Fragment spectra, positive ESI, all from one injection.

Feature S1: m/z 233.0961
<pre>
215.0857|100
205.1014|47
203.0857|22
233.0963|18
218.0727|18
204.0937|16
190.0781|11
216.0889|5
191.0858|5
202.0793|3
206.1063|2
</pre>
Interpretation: Composition C17H13O+; not identified further. Retention time: 551 s.
Peak formulas, by exact mass: 233.0963 C17H13O+ (precursor); 218.0727 C16H10O+•; 215.0857 C17H11+; 205.1014 C16H13+; 204.0937 C16H12+•; 203.0857 C16H11+; 191.0858 C15H11+; 190.0781 C15H10+•

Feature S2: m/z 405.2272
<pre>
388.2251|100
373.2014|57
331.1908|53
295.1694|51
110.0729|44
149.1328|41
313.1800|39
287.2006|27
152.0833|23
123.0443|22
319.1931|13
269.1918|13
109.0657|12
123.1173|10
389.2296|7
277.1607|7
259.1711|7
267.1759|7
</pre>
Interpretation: Likely formula C23H32O6 ([M+H]+, ion C23H33O6+). Retention time: 553 s.
Peak formulas, by exact mass: 388.2251 C23H32O5+•; 373.2014 C22H29O5+; 331.1908 C20H27O4+; 313.1800 C20H25O3+; 295.1694 C20H23O2+; 287.2006 C19H27O2+; 267.1759 C19H23O+; 152.0833 C9H12O2+•; 149.1328 C11H17+; 123.1173 C9H15+; 123.0443 C7H7O2+; 109.0657 C7H9O+

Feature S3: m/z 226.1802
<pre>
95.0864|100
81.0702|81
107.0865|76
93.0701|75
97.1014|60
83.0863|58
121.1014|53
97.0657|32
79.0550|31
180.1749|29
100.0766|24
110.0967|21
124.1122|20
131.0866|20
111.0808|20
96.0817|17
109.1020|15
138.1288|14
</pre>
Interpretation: Composition C13H24NO2+; not identified further. Retention time: 554 s.
Peak formulas, by exact mass: 180.1749 C12H22N+; 138.1288 C9H16N+; 131.0866 C10H11+; 124.1122 C8H14N+; 121.1014 C9H13+; 111.0808 C7H11O+; 110.0967 C7H12N+; 109.1020 C8H13+; 107.0865 C8H11+; 100.0766 C5H10NO+; 97.1014 C7H13+; 97.0657 C6H9O+; 96.0817 C6H10N+; 95.0864 C7H11+; 93.0701 C7H9+; 83.0863 C6H11+; 81.0702 C6H9+; 79.0550 C6H7+

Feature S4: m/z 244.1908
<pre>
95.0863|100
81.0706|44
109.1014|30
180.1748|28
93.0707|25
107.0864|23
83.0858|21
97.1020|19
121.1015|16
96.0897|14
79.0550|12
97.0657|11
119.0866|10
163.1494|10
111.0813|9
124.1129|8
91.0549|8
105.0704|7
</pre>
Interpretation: Likely formula C13H25NO3 ([M+H]+, ion C13H26NO3+). Class: Fatty Acyls. Retention time: 557 s.
Ranked candidates for C13H25NO3 [M+H]+: 13-amino-13-oxotridecanoic acid, NC(=O)CCCCCCCCCCCC(=O)O (in silico) 13%; none of these 87%
Peak formulas, by exact mass: 180.1748 C12H22N+; 163.1494 C12H19+; 124.1129 C8H14N+; 121.1015 C9H13+; 119.0866 C9H11+; 111.0813 C7H11O+; 109.1014 C8H13+; 107.0864 C8H11+; 105.0704 C8H9+; 97.1020 C7H13+; 97.0657 C6H9O+; 95.0863 C7H11+; 93.0707 C7H9+; 91.0549 C7H7+; 83.0858 C6H11+; 81.0706 C6H9+; 79.0550 C6H7+

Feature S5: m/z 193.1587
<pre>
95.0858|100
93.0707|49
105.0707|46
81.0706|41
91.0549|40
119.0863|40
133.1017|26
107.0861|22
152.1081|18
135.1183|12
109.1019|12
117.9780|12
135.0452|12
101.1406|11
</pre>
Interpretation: Likely formula C13H20O ([M+H]+, ion C13H21O+). Class: Prenol lipids. Retention time: 557 s.
Ranked candidates for C13H20O [M+H]+: Ionone, CC(=O)C=CC1C(C)=CCCC1(C)C 31%; trideca-3,5,7-trien-2-one, CCCCCC=CC=CC=CC(C)=O 4%; 11-methyldodeca-3,5,7-trien-2-one, CC(=O)C=CC=CC=CCCC(C)C 4%; none of these 61%
Peak formulas, by exact mass: 133.1017 C10H13+; 119.0863 C9H11+; 109.1019 C8H13+; 107.0861 C8H11+; 105.0707 C8H9+; 95.0858 C7H11+; 93.0707 C7H9+; 91.0549 C7H7+; 81.0706 C6H9+

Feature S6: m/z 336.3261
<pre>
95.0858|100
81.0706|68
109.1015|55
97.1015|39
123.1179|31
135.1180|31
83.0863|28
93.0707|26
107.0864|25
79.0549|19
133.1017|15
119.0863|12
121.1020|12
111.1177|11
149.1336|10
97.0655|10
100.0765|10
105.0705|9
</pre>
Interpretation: Composition C22H42NO+; not identified further. Retention time: 563 s.
Peak formulas, by exact mass: 149.1336 C11H17+; 135.1180 C10H15+; 133.1017 C10H13+; 123.1179 C9H15+; 121.1020 C9H13+; 119.0863 C9H11+; 111.1177 C8H15+; 109.1015 C8H13+; 107.0864 C8H11+; 105.0705 C8H9+; 100.0765 C5H10NO+; 97.1015 C7H13+; 97.0655 C6H9O+; 95.0858 C7H11+; 93.0707 C7H9+; 83.0863 C6H11+; 81.0706 C6H9+; 79.0549 C6H7+

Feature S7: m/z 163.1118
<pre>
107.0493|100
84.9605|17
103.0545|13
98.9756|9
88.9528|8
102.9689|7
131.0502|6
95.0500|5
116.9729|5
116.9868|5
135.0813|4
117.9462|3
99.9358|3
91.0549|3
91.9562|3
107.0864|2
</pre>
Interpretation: Composition C11H15O+; not identified further. Retention time: 563 s.
Peak formulas, by exact mass: 135.0813 C9H11O+; 107.0493 C7H7O+; 103.0545 C8H7+; 95.0500 C6H7O+

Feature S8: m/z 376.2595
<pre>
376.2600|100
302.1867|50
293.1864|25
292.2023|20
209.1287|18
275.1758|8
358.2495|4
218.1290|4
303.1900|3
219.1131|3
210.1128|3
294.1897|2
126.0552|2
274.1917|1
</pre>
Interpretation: Composition C21H34N3O3+; not identified further. Class: Benzene and substituted derivatives. Retention time: 568 s.
Peak formulas, by exact mass: 376.2600 C21H34N3O3+ (precursor); 358.2495 C21H32N3O2+; 302.1867 C17H24N3O2+; 293.1864 C16H25N2O3+; 292.2023 C16H26N3O2+; 275.1758 C16H23N2O2+; 219.1131 C12H15N2O2+; 218.1290 C12H16N3O+; 210.1128 C11H16NO3+; 209.1287 C11H17N2O2+

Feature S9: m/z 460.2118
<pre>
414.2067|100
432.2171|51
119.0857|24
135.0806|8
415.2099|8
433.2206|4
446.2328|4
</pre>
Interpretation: Formula C28H29NO5 ([M+H]+), rings plus double bonds: 15. No structure assigned. Retention time: 569 s.
Peak formulas, by exact mass: 432.2171 C27H30NO4+; 414.2067 C27H28NO3+; 135.0806 C9H11O+; 119.0857 C9H11+

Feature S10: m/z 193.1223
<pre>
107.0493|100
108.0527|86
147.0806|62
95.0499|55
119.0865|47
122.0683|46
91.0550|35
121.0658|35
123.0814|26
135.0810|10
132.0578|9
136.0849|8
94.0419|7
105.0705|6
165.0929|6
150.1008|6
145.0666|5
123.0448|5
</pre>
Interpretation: Composition C12H17O2+; not identified further. Retention time: 580 s.
Peak formulas, by exact mass: 147.0806 C10H11O+; 135.0810 C9H11O+; 123.0814 C8H11O+; 123.0448 C7H7O2+; 121.0658 C8H9O+; 119.0865 C9H11+; 107.0493 C7H7O+; 105.0705 C8H9+; 95.0499 C6H7O+; 91.0550 C7H7+

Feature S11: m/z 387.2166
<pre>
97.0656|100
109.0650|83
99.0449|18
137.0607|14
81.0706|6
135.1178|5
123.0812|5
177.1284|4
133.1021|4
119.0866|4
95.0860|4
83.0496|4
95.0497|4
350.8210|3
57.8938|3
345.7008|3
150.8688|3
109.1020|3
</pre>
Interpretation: Likely formula C23H30O5 ([M+H]+, ion C23H31O5+). Retention time: 580 s.
Ranked candidates for C23H30O5 [M+H]+: Epoxideoxycorticosterone acetate, CC(=O)OCC(=O)C12OC1CC1C3CCC4=CC(=O)CCC4(C)C3CCC12C 26%; CC1OC2(C(=O)C=O)CCC3(O1)C1CCC4=CC(=O)CCC4(C)C1CCC23C 9%; CC12CCC(=O)C=C1CCC1C2CCC2(C)C1CCC21CC(C(=O)O)C(=O)O1 8%; CC12CCC(=O)C=C1CCC1C2CCC2(C)C(C(=O)C(O)CC(=O)O)=CCC12 5%; CC(=O)OCC(=O)C1C(=O)CC2C3CCC4=CC(=O)CCC4(C)C3CCC12C (in silico) 3%; none of these 49%
Peak formulas, by exact mass: 177.1284 C12H17O+; 137.0607 C8H9O2+; 135.1178 C10H15+; 133.1021 C10H13+; 123.0812 C8H11O+; 119.0866 C9H11+; 109.0650 C7H9O+; 99.0449 C5H7O2+; 97.0656 C6H9O+; 81.0706 C6H9+

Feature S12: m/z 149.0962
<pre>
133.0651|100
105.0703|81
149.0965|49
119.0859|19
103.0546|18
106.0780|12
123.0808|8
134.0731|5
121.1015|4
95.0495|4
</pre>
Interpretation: Composition C10H13O+; not identified further. Retention time: 581 s.
Peak formulas, by exact mass: 149.0965 C10H13O+ (precursor); 133.0651 C9H9O+; 123.0808 C8H11O+; 121.1015 C9H13+; 119.0859 C9H11+; 106.0780 C8H10+•; 105.0703 C8H9+; 103.0546 C8H7+

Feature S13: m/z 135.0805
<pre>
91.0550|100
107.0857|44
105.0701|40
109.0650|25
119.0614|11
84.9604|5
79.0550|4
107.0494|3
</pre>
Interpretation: Composition C9H11O+; not identified further. Retention time: 582 s.
Ranked candidates for C9H10O [M+H]+: 2,4-Dimethylbenzaldehyde, Cc1ccc(C=O)c(C)c1 30%; 3,4-Dimethylbenzaldehyde, Cc1ccc(C=O)cc1C 10%; 3,5-Dimethylbenzaldehyde, Cc1cc(C)cc(C=O)c1 3%; none of these 57%
Peak formulas, by exact mass: 109.0650 C7H9O+; 107.0857 C8H11+; 105.0701 C8H9+; 91.0550 C7H7+

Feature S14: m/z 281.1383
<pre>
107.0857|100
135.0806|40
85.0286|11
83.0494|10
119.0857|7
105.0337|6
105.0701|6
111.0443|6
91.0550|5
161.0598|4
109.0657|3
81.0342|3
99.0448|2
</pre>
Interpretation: Composition C15H21O5+; not identified further. Retention time: 582 s.
Peak formulas, by exact mass: 161.0598 C10H9O2+; 135.0806 C9H11O+; 119.0857 C9H11+; 111.0443 C6H7O2+; 107.0857 C8H11+; 105.0701 C8H9+; 105.0337 C7H5O+; 91.0550 C7H7+; 85.0286 C4H5O2+; 83.0494 C5H7O+

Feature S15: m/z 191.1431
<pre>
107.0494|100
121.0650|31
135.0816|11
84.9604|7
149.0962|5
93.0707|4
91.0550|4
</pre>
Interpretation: Composition C13H19O+; not identified further. Retention time: 584 s.
Peak formulas, by exact mass: 149.0962 C10H13O+; 135.0816 C9H11O+; 121.0650 C8H9O+; 107.0494 C7H7O+; 93.0707 C7H9+; 91.0550 C7H7+

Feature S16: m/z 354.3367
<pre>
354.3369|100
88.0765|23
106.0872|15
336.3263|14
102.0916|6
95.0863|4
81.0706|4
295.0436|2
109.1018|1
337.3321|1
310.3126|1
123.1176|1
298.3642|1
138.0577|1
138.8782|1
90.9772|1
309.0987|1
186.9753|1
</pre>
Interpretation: Composition C22H44NO2+; not identified further. Retention time: 591 s.
Peak formulas, by exact mass: 354.3369 C22H44NO2+ (precursor); 336.3263 C22H42NO+; 123.1176 C9H15+; 109.1018 C8H13+; 106.0872 C4H12NO2+; 102.0916 C5H12NO+; 95.0863 C7H11+; 88.0765 C4H10NO+; 81.0706 C6H9+

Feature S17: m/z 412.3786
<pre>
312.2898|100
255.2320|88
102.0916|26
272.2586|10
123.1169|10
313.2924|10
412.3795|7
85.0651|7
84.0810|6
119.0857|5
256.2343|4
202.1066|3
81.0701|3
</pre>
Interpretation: Likely formula C25H49NO3 ([M+H]+, ion C25H50NO3+). Class: Fatty Acyls. Retention time: 591 s.
Ranked candidates for C25H49NO3 [M+H]+: CCCCCCCCCCCCCC(=O)OCCN1C(C)(C)CC(O)CC1(C)C (in silico) 18%; none of these 82%
Peak formulas, by exact mass: 412.3795 C25H50NO3+ (precursor); 312.2898 C19H38NO2+; 272.2586 C16H34NO2+; 255.2320 C16H31O2+; 123.1169 C9H15+; 119.0857 C9H11+; 102.0916 C5H12NO+; 85.0651 C5H9O+; 84.0810 C5H10N+

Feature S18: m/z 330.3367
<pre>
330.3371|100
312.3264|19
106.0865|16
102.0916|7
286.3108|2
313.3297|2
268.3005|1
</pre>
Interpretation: Composition C20H44NO2+; not identified further. Class: Fatty Acyls. Retention time: 593 s.
Peak formulas, by exact mass: 330.3371 C20H44NO2+ (precursor); 312.3264 C20H42NO+; 286.3108 C18H40NO+

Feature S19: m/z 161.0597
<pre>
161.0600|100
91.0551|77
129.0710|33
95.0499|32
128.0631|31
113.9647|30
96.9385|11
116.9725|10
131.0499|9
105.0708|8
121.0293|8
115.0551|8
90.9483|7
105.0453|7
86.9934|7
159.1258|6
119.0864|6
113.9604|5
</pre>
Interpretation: Composition C10H9O2+; not identified further. Retention time: 596 s.
Peak formulas, by exact mass: 161.0600 C10H9O2+ (precursor); 131.0499 C9H7O+; 121.0293 C7H5O2+; 115.0551 C9H7+; 105.0708 C8H9+; 95.0499 C6H7O+; 91.0551 C7H7+

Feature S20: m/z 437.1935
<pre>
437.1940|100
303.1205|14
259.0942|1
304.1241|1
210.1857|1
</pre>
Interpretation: Likely formula C24H30O6 ([M+Na]+, ion C24H30NaO6+). Retention time: 597 s.
Ranked candidates for C24H30O6 [M+Na]+: Dimethyldibenzylidene sorbitol, Cc1ccc(C2OC3COC(c4ccc(C)c(C)c4)OC3C(C(O)CO)O2)cc1C 23%; CCc1ccc(C2OC3COC(c4ccc(CC)cc4)OC3C(C(O)CO)O2)cc1 5%; Cc1ccc(C2OC3COC(c4ccc(C)cc4C)OC3C(C(O)CO)O2)c(C)c1 5%; Cc1ccc(C2OCC(C3OC(c4ccc(C)c(C)c4)OC3C(O)CO)O2)cc1C 4%; none of these 63%
Peak formulas, by exact mass: 437.1940 C24H30NaO6+ (precursor); 303.1205 C15H20NaO5+; 259.0942 C13H16NaO4+

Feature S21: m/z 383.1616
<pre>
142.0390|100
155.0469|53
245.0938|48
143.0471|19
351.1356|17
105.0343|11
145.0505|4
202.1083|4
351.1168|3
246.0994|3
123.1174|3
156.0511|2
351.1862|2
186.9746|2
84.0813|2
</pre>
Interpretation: Likely formula C24H24O3 ([M+Na]+, ion C24H24NaO3+). Retention time: 597 s.
Peak formulas, by exact mass: 351.1356 C23H20NaO2+; 245.0938 C16H14NaO+; 155.0469 C9H8NaO+; 143.0471 C8H8NaO+; 142.0390 C8H7NaO+•; 105.0343 C7H5O+

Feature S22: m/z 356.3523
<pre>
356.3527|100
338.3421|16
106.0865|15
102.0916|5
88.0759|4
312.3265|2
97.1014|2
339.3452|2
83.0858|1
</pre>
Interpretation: Composition C22H46NO2+; not identified further. Retention time: 597 s.
Ranked candidates: n-oleyldiethanolamine, CCCCCCCCC=CCCCCCCCCN(CCO)CCO as [M+H]+ 49%; 16-cyclohexylhexadecanoic acid, O=C(O)CCCCCCCCCCCCCCCC1CCCCC1 as [M+NH4]+ 14%; none of these 37%
Peak formulas, by exact mass: 356.3527 C22H46NO2+ (precursor); 338.3421 C22H44NO+; 312.3265 C20H42NO+; 106.0865 C4H12NO2+; 102.0916 C5H12NO+; 97.1014 C7H13+; 88.0759 C4H10NO+; 83.0858 C6H11+

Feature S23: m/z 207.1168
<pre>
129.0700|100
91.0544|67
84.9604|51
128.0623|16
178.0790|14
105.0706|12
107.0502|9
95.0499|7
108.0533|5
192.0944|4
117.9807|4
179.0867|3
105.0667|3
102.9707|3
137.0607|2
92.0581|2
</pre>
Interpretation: Composition C16H15+; not identified further. Retention time: 598 s.
Peak formulas, by exact mass: 178.0790 C14H10+•; 129.0700 C10H9+; 128.0623 C10H8+•; 105.0706 C8H9+; 91.0544 C7H7+

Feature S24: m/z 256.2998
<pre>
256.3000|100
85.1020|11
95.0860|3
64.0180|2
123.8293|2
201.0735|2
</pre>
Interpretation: Composition C17H38N+; not identified further. Retention time: 600 s.
Peak formulas, by exact mass: 256.3000 C17H38N+ (precursor); 85.1020 C6H13+

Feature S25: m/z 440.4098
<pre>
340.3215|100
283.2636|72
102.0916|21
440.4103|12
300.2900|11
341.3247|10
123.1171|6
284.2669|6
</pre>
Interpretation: Likely formula C27H53NO3 ([M+H]+, ion C27H54NO3+). Retention time: 607 s.
Ranked candidates for C27H53NO3 [M+H]+: CCCCCCCCCCCCCCCC(=O)OCCN1C(C)(C)CC(O)CC1(C)C (in silico) 20%; none of these 80%
Peak formulas, by exact mass: 440.4103 C27H54NO3+ (precursor); 340.3215 C21H42NO2+; 300.2900 C18H38NO2+; 283.2636 C18H35O2+; 123.1171 C9H15+; 102.0916 C5H12NO+

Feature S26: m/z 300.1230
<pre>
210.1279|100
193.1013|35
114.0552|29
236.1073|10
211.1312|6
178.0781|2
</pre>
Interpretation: Likely formula C17H17NO4 ([M+H]+, ion C17H18NO4+). Class: Naphthalenes. Retention time: 608 s.
Peak formulas, by exact mass: 236.1073 C16H14NO+; 210.1279 C15H16N+; 193.1013 C15H13+; 114.0552 C5H8NO2+

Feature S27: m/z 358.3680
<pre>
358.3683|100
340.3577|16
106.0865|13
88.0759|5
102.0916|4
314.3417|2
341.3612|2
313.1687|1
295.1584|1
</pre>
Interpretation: Composition C22H48NO2+; not identified further. Retention time: 609 s.
Peak formulas, by exact mass: 358.3683 C22H48NO2+ (precursor); 340.3577 C22H46NO+; 314.3417 C20H44NO+

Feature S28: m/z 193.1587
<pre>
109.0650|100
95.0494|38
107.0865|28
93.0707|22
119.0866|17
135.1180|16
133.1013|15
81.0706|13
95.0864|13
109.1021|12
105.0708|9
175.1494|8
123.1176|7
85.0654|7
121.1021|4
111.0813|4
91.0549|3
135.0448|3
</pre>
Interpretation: Composition C13H21O+; not identified further. Retention time: 611 s.
Ranked candidates for C13H20O [M+H]+: Ionone, CC(=O)C=CC1C(C)=CCCC1(C)C 39%; pseudoionone, CC(=O)C=CC=C(C)CCC=C(C)C 10%; 7-methyl-4-propan-2-yl-1,3,3a,4,5,7a-hexahydroinden-2-one, CC1=CCC(C(C)C)C2CC(=O)CC12 4%; none of these 47%
Peak formulas, by exact mass: 175.1494 C13H19+; 135.1180 C10H15+; 133.1013 C10H13+; 123.1176 C9H15+; 121.1021 C9H13+; 119.0866 C9H11+; 109.1021 C8H13+; 109.0650 C7H9O+; 107.0865 C8H11+; 105.0708 C8H9+; 95.0864 C7H11+; 95.0494 C6H7O+; 93.0707 C7H9+; 85.0654 C5H9O+; 81.0706 C6H9+

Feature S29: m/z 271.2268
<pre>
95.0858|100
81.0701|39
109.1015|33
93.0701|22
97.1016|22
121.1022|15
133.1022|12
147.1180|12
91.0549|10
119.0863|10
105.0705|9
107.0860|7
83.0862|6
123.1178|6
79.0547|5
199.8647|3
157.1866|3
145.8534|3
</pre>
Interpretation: Composition C16H31O3+; not identified further. Retention time: 611 s.
Peak formulas, by exact mass: 147.1180 C11H15+; 133.1022 C10H13+; 123.1178 C9H15+; 121.1022 C9H13+; 119.0863 C9H11+; 109.1015 C8H13+; 107.0860 C8H11+; 105.0705 C8H9+; 97.1016 C7H13+; 95.0858 C7H11+; 93.0701 C7H9+; 91.0549 C7H7+; 83.0862 C6H11+; 81.0701 C6H9+; 79.0547 C6H7+

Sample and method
MS platform: Thermo Fusion
This injection: run type: standard; material: metabolite standards
Title: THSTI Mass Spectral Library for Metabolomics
